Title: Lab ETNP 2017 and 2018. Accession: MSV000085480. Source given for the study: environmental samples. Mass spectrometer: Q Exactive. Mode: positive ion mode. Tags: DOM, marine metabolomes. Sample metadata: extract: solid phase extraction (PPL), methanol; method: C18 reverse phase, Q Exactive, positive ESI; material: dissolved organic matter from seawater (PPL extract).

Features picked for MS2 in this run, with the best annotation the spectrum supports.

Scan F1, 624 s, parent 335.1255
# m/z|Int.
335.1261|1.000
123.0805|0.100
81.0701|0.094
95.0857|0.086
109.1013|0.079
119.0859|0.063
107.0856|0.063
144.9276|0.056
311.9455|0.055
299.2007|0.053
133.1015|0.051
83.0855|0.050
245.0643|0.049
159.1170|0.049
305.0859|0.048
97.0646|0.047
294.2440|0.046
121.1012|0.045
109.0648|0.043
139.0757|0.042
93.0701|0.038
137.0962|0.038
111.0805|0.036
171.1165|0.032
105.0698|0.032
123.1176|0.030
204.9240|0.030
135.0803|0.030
Ion formula C19H20NaO4+; adduct and structure open. Another ion of the same compound would help confirm this. (p = 0.91).
Annotated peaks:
- 81.0701: C6H9+
- 83.0855: C6H11+
- 93.0701: C7H9+
- 95.0857: C7H11+
- 97.0646: C6H9O+
- 105.0698: C8H9+
- 107.0856: C8H11+
- 109.0648: C7H9O+
- 109.1013: C8H13+
- 111.0805: C7H11O+
- 119.0859: C9H11+
- 121.1012: C9H13+
- 123.0805: C8H11O+
- 123.1176: C9H15+
- 133.1015: C10H13+
- 135.0803: C9H11O+
- 137.0962: C9H13O+
- 139.0757: C8H11O2+
- 159.1170: C12H15+
- 171.1165: C13H15+
- 335.1261: C19H20NaO4+ (precursor)

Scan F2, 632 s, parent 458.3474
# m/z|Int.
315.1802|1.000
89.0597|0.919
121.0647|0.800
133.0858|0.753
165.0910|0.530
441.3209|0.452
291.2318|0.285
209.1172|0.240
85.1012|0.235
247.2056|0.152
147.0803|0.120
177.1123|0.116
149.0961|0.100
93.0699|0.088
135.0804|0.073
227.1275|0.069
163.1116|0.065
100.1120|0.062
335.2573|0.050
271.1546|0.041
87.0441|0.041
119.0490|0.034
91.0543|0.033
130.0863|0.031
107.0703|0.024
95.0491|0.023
Ion formula C25H48NO6+; adduct and structure open. (p = 1.00).
Annotated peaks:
- 85.1012: C6H13+
- 87.0441: C4H7O2+
- 93.0699: C7H9+
- 121.0647: C8H9O+
- 135.0804: C9H11O+
- 147.0803: C10H11O+
- 149.0961: C10H13O+
- 163.1116: C11H15O+
- 165.0910: C10H13O2+
- 209.1172: C12H17O3+
- 227.1275: C12H19O4+
- 247.2056: C17H27O+
- 271.1546: C14H23O5+
- 315.1802: C16H27O6+
- 441.3209: C25H45O6+

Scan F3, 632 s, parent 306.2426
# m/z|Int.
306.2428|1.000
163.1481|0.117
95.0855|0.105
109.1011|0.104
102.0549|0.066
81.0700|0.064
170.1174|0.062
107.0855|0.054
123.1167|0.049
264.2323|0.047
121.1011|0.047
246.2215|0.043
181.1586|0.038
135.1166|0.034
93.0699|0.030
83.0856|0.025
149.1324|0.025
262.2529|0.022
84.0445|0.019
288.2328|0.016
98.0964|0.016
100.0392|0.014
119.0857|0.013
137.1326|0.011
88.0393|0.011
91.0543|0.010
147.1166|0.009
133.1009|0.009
Ion formula C19H32NO2+; adduct and structure open. (p = 0.99).
Annotated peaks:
- 81.0700: C6H9+
- 83.0856: C6H11+
- 84.0445: C4H6NO+
- 88.0393: C3H6NO2+
- 91.0543: C7H7+
- 93.0699: C7H9+
- 95.0855: C7H11+
- 98.0964: C6H12N+
- 100.0392: C4H6NO2+
- 102.0549: C4H8NO2+
- 107.0855: C8H11+
- 109.1011: C8H13+
- 119.0857: C9H11+
- 121.1011: C9H13+
- 123.1167: C9H15+
- 133.1009: C10H13+
- 135.1166: C10H15+
- 137.1326: C10H17+
- 147.1166: C11H15+
- 149.1324: C11H17+
- 163.1481: C12H19+
- 170.1174: C9H16NO2+
- 181.1586: C12H21O+
- 246.2215: C17H28N+
- 262.2529: C18H32N+
- 264.2323: C17H30NO+
- 288.2328: C19H30NO+
- 306.2428: C19H32NO2+ (precursor)

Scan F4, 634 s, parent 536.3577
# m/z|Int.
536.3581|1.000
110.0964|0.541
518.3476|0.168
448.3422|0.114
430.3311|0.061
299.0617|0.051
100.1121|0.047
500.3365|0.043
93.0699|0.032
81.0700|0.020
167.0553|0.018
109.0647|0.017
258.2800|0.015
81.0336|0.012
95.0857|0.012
Ion formula C30H50NO7+; adduct and structure open. (p = 0.99).
Annotated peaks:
- 93.0699: C7H9+
- 100.1121: C6H14N+
- 110.0964: C7H12N+
- 430.3311: C27H44NO3+
- 448.3422: C27H46NO4+
- 500.3365: C30H46NO5+
- 518.3476: C30H48NO6+
- 536.3581: C30H50NO7+ (precursor)

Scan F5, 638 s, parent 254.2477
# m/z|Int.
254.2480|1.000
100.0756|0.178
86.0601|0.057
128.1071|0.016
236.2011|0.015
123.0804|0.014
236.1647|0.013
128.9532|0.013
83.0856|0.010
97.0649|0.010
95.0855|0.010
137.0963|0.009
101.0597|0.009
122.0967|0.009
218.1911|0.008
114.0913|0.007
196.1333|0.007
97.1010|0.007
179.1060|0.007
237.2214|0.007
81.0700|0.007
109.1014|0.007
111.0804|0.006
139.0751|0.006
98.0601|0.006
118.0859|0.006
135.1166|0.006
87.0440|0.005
Ion formula C16H32NO+; adduct and structure open. (p = 1.00).
Annotated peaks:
- 83.0856: C6H11+
- 86.0601: C4H8NO+
- 95.0855: C7H11+
- 97.0649: C6H9O+
- 100.0756: C5H10NO+
- 114.0913: C6H12NO+
- 122.0967: C8H12N+
- 123.0804: C8H11O+
- 128.1071: C7H14NO+
- 137.0963: C9H13O+
- 254.2480: C16H32NO+ (precursor)

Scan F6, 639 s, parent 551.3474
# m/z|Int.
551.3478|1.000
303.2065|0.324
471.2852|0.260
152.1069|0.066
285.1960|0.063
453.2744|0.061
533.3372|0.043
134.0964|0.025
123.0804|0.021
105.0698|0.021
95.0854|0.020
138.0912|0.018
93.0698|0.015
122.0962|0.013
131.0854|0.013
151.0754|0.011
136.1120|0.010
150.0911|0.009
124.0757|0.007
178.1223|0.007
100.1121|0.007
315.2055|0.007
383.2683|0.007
Ion formula C33H47N2O5+; adduct and structure open. (p = 0.97).
Annotated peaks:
- 93.0698: C7H9+
- 95.0854: C7H11+
- 105.0698: C8H9+
- 122.0962: C8H12N+
- 123.0804: C8H11O+
- 134.0964: C9H12N+
- 138.0912: C8H12NO+
- 152.1069: C9H14NO+
- 285.1960: C18H25N2O+
- 303.2065: C18H27N2O2+
- 453.2744: C27H37N2O4+
- 471.2852: C27H39N2O5+
- 533.3372: C33H45N2O4+
- 551.3478: C33H47N2O5+ (precursor)

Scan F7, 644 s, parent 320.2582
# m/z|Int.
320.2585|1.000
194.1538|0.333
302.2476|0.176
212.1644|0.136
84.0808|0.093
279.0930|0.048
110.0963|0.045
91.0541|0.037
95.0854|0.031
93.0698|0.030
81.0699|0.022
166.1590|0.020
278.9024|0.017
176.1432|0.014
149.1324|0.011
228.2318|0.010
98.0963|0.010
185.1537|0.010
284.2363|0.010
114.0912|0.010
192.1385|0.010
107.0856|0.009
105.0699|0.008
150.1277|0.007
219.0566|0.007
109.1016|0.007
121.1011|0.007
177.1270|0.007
C20H34NO2+; most likely C20H33NO2 as [M+H]+. No structure assigned. (p = 0.73).
Annotated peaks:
- 81.0699: C6H9+
- 84.0808: C5H10N+
- 91.0541: C7H7+
- 93.0698: C7H9+
- 95.0854: C7H11+
- 110.0963: C7H12N+
- 166.1590: C11H20N+
- 176.1432: C12H18N+
- 194.1538: C12H20NO+
- 212.1644: C12H22NO2+
- 302.2476: C20H32NO+
- 320.2585: C20H34NO2+ (precursor)

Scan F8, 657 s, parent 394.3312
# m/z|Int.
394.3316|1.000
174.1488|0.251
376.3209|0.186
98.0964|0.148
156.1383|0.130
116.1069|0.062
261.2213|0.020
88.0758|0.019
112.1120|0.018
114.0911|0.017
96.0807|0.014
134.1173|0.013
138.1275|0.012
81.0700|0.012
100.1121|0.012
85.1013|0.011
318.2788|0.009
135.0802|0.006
C24H44NO3+; most likely C24H43NO3 as [M+H]+. No structure assigned. (p = 0.90).
Annotated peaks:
- 81.0700: C6H9+
- 85.1013: C6H13+
- 88.0758: C4H10NO+
- 96.0807: C6H10N+
- 98.0964: C6H12N+
- 100.1121: C6H14N+
- 112.1120: C7H14N+
- 114.0911: C6H12NO+
- 116.1069: C6H14NO+
- 134.1173: C6H16NO2+
- 138.1275: C9H16N+
- 156.1383: C9H18NO+
- 174.1488: C9H20NO2+
- 261.2213: C18H29O+
- 376.3209: C24H42NO2+
- 394.3316: C24H44NO3+ (precursor)

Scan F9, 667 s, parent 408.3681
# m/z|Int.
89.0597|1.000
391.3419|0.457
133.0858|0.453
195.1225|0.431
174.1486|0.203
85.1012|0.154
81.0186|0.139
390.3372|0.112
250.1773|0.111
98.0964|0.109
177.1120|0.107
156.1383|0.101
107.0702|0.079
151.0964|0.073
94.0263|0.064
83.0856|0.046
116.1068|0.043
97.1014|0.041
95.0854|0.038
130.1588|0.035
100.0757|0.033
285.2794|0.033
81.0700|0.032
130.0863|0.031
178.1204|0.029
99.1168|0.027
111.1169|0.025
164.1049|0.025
Ion formula C22H50NO5+; adduct and structure open. (p = 0.99).
Annotated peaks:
- 81.0186: CH5O4+
- 83.0856: C6H11+
- 85.1012: C6H13+
- 97.1014: C7H13+
- 107.0702: C4H11O3+
- 151.0964: C6H15O4+
- 156.1383: C9H18NO+
- 174.1486: C9H20NO2+
- 195.1225: C8H19O5+
- 391.3419: C22H47O5+

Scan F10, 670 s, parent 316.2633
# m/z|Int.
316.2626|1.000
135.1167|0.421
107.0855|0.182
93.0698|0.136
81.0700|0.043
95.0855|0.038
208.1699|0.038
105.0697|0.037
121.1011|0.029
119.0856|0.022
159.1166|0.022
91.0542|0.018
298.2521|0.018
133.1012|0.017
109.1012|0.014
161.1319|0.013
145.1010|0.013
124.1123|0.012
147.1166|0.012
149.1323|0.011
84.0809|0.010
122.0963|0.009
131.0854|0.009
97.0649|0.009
Ion formula C21H34NO+; adduct and structure open. (p = 0.99).
Annotated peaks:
- 81.0700: C6H9+
- 91.0542: C7H7+
- 93.0698: C7H9+
- 95.0855: C7H11+
- 105.0697: C8H9+
- 107.0855: C8H11+
- 119.0856: C9H11+
- 121.1011: C9H13+
- 135.1167: C10H15+
- 159.1166: C12H15+
- 208.1699: C13H22NO+
- 298.2521: C21H32N+
- 316.2626: C21H34NO+ (precursor)

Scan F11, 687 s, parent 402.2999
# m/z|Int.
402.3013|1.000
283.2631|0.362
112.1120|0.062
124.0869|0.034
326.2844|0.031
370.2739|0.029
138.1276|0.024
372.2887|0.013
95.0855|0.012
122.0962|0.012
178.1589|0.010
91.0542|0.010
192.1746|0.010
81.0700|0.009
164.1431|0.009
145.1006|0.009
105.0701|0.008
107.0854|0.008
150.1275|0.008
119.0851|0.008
Tentative composition C25H40NO3+. (p = 0.67).
Annotated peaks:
- 112.1120: C7H14N+
- 138.1276: C9H16N+
- 283.2631: C18H35O2+
- 326.2844: C23H36N+
- 370.2739: C24H36NO2+
- 402.3013: C25H40NO3+ (precursor)

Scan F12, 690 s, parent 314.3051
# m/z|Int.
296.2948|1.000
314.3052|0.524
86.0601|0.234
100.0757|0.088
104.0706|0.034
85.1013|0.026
C19H40NO2+; most likely C19H39NO2 as [M+H]+. No structure assigned. (p = 0.89).
Annotated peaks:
- 86.0601: C4H8NO+
- 100.0757: C5H10NO+
- 296.2948: C19H38NO+
- 314.3052: C19H40NO2+ (precursor)

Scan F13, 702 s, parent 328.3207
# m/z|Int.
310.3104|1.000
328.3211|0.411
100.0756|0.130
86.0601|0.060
C20H42NO2+; most likely C20H41NO2 as [M+H]+. No structure assigned. (p = 0.96).
Annotated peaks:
- 86.0601: C4H8NO+
- 100.0756: C5H10NO+
- 310.3104: C20H40NO+
- 328.3211: C20H42NO2+ (precursor)

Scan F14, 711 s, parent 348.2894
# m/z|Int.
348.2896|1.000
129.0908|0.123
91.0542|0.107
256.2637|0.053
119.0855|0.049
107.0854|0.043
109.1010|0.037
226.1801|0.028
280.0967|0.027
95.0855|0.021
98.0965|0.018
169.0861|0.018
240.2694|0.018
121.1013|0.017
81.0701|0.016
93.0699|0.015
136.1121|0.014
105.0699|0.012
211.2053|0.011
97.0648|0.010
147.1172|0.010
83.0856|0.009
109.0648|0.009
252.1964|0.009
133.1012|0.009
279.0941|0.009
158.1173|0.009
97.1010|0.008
Ion formula C22H38NO2+; adduct and structure open. (p = 0.91).
Annotated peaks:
- 81.0701: C6H9+
- 83.0856: C6H11+
- 91.0542: C7H7+
- 93.0699: C7H9+
- 95.0855: C7H11+
- 97.0648: C6H9O+
- 97.1010: C7H13+
- 98.0965: C6H12N+
- 105.0699: C8H9+
- 107.0854: C8H11+
- 109.0648: C7H9O+
- 109.1010: C8H13+
- 119.0855: C9H11+
- 121.1013: C9H13+
- 129.0908: C7H13O2+
- 133.1012: C10H13+
- 136.1121: C9H14N+
- 147.1172: C11H15+
- 158.1173: C8H16NO2+
- 211.2053: C14H27O+
- 226.1801: C13H24NO2+
- 240.2694: C16H34N+
- 252.1964: C15H26NO2+
- 256.2637: C16H34NO+
- 348.2896: C22H38NO2+ (precursor)

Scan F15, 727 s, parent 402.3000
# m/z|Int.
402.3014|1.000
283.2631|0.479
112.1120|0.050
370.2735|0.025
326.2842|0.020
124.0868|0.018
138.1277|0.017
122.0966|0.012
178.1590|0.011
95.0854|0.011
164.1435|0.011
Tentative composition C25H40NO3+. (p = 0.67).
Annotated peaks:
- 112.1120: C7H14N+
- 283.2631: C18H35O2+
- 326.2842: C23H36N+
- 370.2735: C24H36NO2+
- 402.3014: C25H40NO3+ (precursor)

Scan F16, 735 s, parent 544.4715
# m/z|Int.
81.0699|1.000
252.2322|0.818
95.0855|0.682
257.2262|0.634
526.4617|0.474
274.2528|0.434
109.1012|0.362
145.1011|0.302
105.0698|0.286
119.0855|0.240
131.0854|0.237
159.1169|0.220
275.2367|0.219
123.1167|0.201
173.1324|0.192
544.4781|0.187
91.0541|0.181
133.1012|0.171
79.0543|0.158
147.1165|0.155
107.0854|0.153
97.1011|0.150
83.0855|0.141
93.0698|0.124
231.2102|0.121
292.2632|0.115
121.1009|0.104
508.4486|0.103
Ion formula C35H62NO3+; adduct and structure open. (p = 0.97).
Annotated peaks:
- 79.0543: C6H7+
- 81.0699: C6H9+
- 83.0855: C6H11+
- 91.0541: C7H7+
- 93.0698: C7H9+
- 95.0855: C7H11+
- 97.1011: C7H13+
- 105.0698: C8H9+
- 107.0854: C8H11+
- 109.1012: C8H13+
- 119.0855: C9H11+
- 121.1009: C9H13+
- 123.1167: C9H15+
- 131.0854: C10H11+
- 133.1012: C10H13+
- 145.1011: C11H13+
- 147.1165: C11H15+
- 159.1169: C12H15+
- 173.1324: C13H17+
- 231.2102: C17H27+
- 252.2322: C16H30NO+
- 257.2262: C19H29+
- 274.2528: C19H32N+
- 275.2367: C19H31O+
- 292.2632: C19H34NO+
- 526.4617: C35H60NO2+
- 544.4781: C35H62NO3+ (precursor)

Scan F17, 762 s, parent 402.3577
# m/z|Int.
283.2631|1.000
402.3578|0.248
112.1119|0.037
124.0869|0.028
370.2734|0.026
Tentative composition C23H48NO4+. (p = 0.82).
Annotated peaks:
- 283.2631: C18H35O2+
- 402.3578: C23H48NO4+ (precursor)
